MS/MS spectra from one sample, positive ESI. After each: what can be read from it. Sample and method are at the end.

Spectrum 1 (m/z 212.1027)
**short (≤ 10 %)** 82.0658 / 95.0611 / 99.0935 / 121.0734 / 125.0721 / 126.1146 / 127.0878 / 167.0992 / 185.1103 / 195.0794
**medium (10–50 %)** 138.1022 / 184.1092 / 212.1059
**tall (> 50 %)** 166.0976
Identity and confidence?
Ion C9H14N3O3+, likely [M+H]+ of C9H13N3O3; structure open. RT = 0.9 min.
Peaks: 184.1092: C8H14N3O2+ loss of CO | 166.0976: C8H12N3O+ loss of CH2O2 | 138.1022: C7H12N3+ loss of C2H2O3 | 95.0611: C5H7N2+ loss of C4H7NO3

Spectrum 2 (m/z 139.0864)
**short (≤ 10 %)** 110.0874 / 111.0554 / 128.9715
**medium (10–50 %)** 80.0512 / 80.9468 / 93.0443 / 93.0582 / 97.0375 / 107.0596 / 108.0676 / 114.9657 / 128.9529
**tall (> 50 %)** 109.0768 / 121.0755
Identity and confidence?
Ion C7H11N2O+, likely [M+H]+ of C7H10N2O; structure open. RT = 1.8 min.
Peaks: 121.0755: C7H9N2+ loss of H2O | 111.0554: C5H7N2O+ loss of C2H4 | 109.0768: C6H9N2+ loss of CH2O | 108.0676: C6H8N2+• | 107.0596: C6H7N2+ loss of CH4O | 93.0582: C6H7N+• | 93.0443: C5H5N2+ loss of C2H6O

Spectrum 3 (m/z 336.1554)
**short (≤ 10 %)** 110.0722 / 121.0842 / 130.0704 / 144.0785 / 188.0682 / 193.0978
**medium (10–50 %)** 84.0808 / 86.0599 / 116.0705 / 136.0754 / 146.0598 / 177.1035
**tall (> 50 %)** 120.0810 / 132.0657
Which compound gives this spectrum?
Ion C16H22N3O5+, likely [M+H]+ of C16H21N3O5; structure open. RT = 2.3 min.
Peaks: 193.0978: C10H13N2O2+ loss of C6H9NO3 | 146.0598: C9H8NO+ loss of C7H14N2O4 | 136.0754: C8H10NO+ | 132.0657: C5H10NO3+ | 120.0810: C8H10N+ | 116.0705: C5H10NO2+ | 110.0722: C5H8N3+ | 86.0599: C4H8NO+ | 84.0808: C5H10N+
Candidates for C16H21N3O5 [M+H]+, with the chance of each: 20% NCC(=O)NC(Cc1ccccc1)C(=O)N1CC(O)CC1C(=O)O (in silico) | 3% NC(Cc1ccccc1)C(=O)NCC(=O)N1CC(O)CC1C(=O)O (in silico) | 77% other

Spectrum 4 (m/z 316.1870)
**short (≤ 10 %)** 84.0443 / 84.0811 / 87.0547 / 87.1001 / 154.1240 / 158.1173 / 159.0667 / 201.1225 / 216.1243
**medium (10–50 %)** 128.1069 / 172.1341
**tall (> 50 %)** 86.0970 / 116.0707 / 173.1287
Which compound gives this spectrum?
Ion C14H26N3O5+, likely [M+H]+ of C14H25N3O5; structure open. Class: Carboxylic acids and derivatives. RT = 2.4 min.
Peaks: 216.1243: C10H18NO4+ loss of C4H8N2O | 173.1287: C8H17N2O2+ loss of C6H9NO3 | 172.1341: C9H18NO2+ loss of C5H8N2O3 | 158.1173: C8H16NO2+ loss of C6H10N2O3 | 128.1069: C7H14NO+ loss of C7H12N2O4 | 116.0707: C5H10NO2+ | 87.0547: C3H7N2O+ | 86.0970: C5H12N+ | 84.0811: C5H10N+
Candidates for C14H25N3O5 [M+H]+, with the chance of each: 6% Ser-Ile-Pro, CCC(C)C(NC(=O)C(N)CO)C(=O)N1CCCC1C(=O)O | 4% Ser-Leu-Pro, CC(C)CC(NC(=O)C(N)CO)C(=O)N1CCCC1C(=O)O | 90% other

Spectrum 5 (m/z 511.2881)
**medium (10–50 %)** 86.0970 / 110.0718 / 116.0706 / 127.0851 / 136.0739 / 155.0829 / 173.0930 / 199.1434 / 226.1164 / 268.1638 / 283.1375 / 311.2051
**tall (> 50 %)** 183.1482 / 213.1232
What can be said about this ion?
Ion C23H39N6O7+, likely [M+H]+ of C23H38N6O7; structure open. RT = 2.4 min.
Peaks: 213.1232: C10H17N2O3+ | 199.1434: C10H19N2O2+ | 173.0930: C7H13N2O3+ | 116.0706: C5H10NO2+ | 110.0718: C5H8N3+ | 86.0970: C5H12N+

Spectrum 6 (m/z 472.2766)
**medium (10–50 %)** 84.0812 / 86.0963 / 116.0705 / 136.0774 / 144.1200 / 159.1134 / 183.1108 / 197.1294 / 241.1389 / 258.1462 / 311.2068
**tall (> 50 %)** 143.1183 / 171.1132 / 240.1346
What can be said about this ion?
Ion C21H38N5O7+, likely [M+H]+ of C21H37N5O7; structure open. RT = 2.4 min.
Peaks: 240.1346: C11H18N3O3+ | 197.1294: C10H17N2O2+ | 183.1108: C7H13N5O+• | 171.1132: C8H15N2O2+ | 159.1134: C7H15N2O2+ | 143.1183: C7H15N2O+ | 116.0705: C5H10NO2+ | 86.0963: C5H12N+ | 84.0812: C5H10N+

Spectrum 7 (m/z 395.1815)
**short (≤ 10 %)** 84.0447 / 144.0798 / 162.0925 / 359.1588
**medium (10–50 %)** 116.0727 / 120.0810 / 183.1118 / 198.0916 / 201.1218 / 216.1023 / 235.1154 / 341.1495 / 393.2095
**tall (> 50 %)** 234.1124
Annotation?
Ion C19H27N2O7+, likely [M+H]+ of C19H26N2O7; structure open. Class: Carboxylic acids and derivatives. RT = 2.5 min.
Peaks: 359.1588: C19H23N2O5+ loss of 2 H2O | 341.1495: C19H21N2O4+ loss of 3 H2O | 234.1124: C13H16NO3+ loss of C6H11NO4 | 216.1023: C13H14NO2+ loss of C6H13NO5 | 198.0916: C13H12NO+ loss of C6H15NO6 | 183.1118: C9H15N2O2+ | 120.0810: C8H10N+ | 84.0447: C4H6NO+

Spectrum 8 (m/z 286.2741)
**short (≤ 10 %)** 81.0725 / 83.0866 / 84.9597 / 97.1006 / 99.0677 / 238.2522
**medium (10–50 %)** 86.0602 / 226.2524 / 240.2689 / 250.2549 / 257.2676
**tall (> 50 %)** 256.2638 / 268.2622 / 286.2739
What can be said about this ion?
Ion C17H36NO2+, likely [M+H]+ of C17H35NO2; structure open. RT = 5.3 min.
Peaks: 286.2739: C17H36NO2+ precursor | 268.2622: C17H34NO+ loss of H2O | 256.2638: C16H34NO+ loss of CH2O | 240.2689: C16H34N+ loss of CH2O2 | 238.2522: C16H32N+ loss of CH4O2 | 226.2524: C15H32N+ loss of C2H4O2 | 97.1006: C7H13+ loss of C10H23NO2 | 86.0602: C4H8NO+
Candidates for C17H35NO2 [M+H]+, with the chance of each: 15% 3-dehydro-15-methylhexadecasphinganine, CC(C)CCCCCCCCCCCC(=O)C(N)CO | 7% 2-amino-1-hydroxyheptadecan-3-one, CCCCCCCCCCCCCCC(=O)C(N)CO | 78% other

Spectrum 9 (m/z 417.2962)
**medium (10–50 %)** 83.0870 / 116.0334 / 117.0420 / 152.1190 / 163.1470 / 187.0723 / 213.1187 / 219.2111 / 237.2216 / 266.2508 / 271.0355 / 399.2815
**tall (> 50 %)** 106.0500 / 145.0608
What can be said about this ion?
Ion formula C21H41N2O6+; adduct and structure open. RT = 6.1 min.
Peaks: 237.2216: C16H29O+ loss of C5H12N2O5 | 219.2111: C16H27+ loss of C5H14N2O6 | 187.0723: C7H11N2O4+ | 145.0608: C5H9N2O3+ | 116.0334: C4H6NO3+ | 106.0500: C3H8NO3+
Candidates for C21H40N2O6 [M+H]+, with the chance of each: 11% CCCCCCCCCCCCCC(O)CC(=O)NCC(=O)NC(CO)C(=O)O (in silico) | 89% other

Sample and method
Sample origin: Parabacteroides merdae
Instrument: maXis
Sample metadata: extract: methanol; time: 72 h anaerobic incubation; strain: Parabacteroides merdae CL09T00C40; method: polar C18 reverse phase, positive ESI, maXis Q-ToF; medium: fecal culture medium with bile salts; material: bacterial culture
Dataset: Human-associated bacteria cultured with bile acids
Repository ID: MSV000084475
